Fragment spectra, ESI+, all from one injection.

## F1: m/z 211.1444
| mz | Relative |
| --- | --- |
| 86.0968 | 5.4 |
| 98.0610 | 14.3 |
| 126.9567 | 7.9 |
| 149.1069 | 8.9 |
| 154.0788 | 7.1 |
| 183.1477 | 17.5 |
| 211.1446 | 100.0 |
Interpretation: Fragments: 183.1477 C10H19N2O+, 98.0610 C5H8NO+. C11H19N2O2+; most likely C11H18N2O2 as [M+H]+. No structure assigned. Confidence 0.90. Retention time: 266 s.
Ranked candidates for C11H18N2O2 [M+H]+: Cyclo(proline-leucine), CC(C)CC1NC(=O)C2CCCN2C1=O: 37%; CCCCC1NC(=O)C2CCCN2C1=O: 6%; other: 57%

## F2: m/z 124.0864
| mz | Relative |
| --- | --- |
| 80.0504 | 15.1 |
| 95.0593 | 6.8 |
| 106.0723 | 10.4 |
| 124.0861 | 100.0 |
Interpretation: Main product ions: 95.0593 C5H7N2+, 80.0504 C5H6N+. C6H10N3+; most likely C6H9N3 as [M+H]+. No structure assigned. Confidence 0.91. Retention time: 401 s.
Ranked candidates for C6H9N3 [M+H]+: 1,2,3,3a-tetrahydrotriazolo[1,5-a]pyridine, C1=CC2CNNN2C=C1: 7%; c1nc2c([nH]1)CCNC2: 3%; 2,3,3a,7a-tetrahydro-1H-pyrazolo[4,3-b]pyridine, C1=CC2NNCC2N=C1: 3%; other: 87%

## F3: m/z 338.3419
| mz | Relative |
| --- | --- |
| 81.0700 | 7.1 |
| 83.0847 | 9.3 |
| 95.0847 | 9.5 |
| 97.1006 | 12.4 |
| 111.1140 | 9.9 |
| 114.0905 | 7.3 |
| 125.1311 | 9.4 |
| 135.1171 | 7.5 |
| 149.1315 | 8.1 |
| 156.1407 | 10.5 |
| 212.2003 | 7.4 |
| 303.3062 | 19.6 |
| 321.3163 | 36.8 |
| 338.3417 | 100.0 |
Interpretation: Fragments: 321.3163 C22H41O+, 97.1006 C7H13+. C22H44NO+; most likely C22H43NO as [M+H]+. No structure assigned. Class: Fatty Acyls. Confidence 0.97. Retention time: 466 s.

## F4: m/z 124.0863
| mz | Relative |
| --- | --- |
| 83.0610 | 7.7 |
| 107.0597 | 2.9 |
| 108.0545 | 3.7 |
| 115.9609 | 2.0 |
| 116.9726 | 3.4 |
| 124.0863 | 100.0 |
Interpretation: Fragments: 108.0545 C5H6N3+, 83.0610 C4H7N2+. The ion is C6H10N3+. Confidence 1.00. Retention time: 474 s.

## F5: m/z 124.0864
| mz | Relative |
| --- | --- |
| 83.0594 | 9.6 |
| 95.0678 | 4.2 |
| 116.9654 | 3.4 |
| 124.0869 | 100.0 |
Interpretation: The ion is C6H10N3+. Confidence 0.96. Retention time: 482 s.

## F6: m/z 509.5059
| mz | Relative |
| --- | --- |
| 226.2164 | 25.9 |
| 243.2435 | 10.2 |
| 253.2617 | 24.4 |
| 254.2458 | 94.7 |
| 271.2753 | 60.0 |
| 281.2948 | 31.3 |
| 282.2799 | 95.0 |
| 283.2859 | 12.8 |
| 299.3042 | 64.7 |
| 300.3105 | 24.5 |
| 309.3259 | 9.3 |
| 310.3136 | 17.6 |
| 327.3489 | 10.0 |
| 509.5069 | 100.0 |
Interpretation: Assigned ions: 299.3042 C18H39N2O+, 282.2799 C18H36NO+, 271.2753 C16H35N2O+, 254.2458 C16H32NO+. C32H65N2O2+; most likely C32H64N2O2 as [M+H]+. No structure assigned. Confidence 0.92. Retention time: 559 s.
Ranked candidates for C32H64N2O2 [M+H]+: N-[2-(tetradecanoylamino)ethyl]hexadecanamide, CCCCCCCCCCCCCCCC(=O)NCCNC(=O)CCCCCCCCCCCCC: 50%; other: 50%

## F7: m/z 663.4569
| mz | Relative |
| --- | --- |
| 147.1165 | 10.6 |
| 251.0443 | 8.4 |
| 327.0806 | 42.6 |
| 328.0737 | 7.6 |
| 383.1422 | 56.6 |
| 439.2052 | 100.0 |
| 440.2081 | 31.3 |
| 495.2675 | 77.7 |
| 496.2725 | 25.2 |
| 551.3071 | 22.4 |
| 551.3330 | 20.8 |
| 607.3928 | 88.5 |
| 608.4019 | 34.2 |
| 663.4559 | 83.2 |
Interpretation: C42H63O4P, [M+H]+: Tris(2,4-di-tert-butylphenyl)phosphate or an isomer (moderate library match). CC(C)(C)c1ccc(OP(=O)(Oc2ccc(C(C)(C)C)cc2C(C)(C)C)Oc2ccc(C(C)(C)C)cc2C(C)(C)C)c(C(C)(C)C)c1. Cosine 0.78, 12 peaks. Retention time: 573 s.

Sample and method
Source given for the study: Homo sapiens
MS platform: maXis
Sample metadata: setting: aerobic; method: C18 reverse phase, positive ESI, maXis Impact HD; extract: SPE, 100% methanol elution; medium: brain heart infusion broth; material: culture supernatant
Study: HMP cultures full set
Accession: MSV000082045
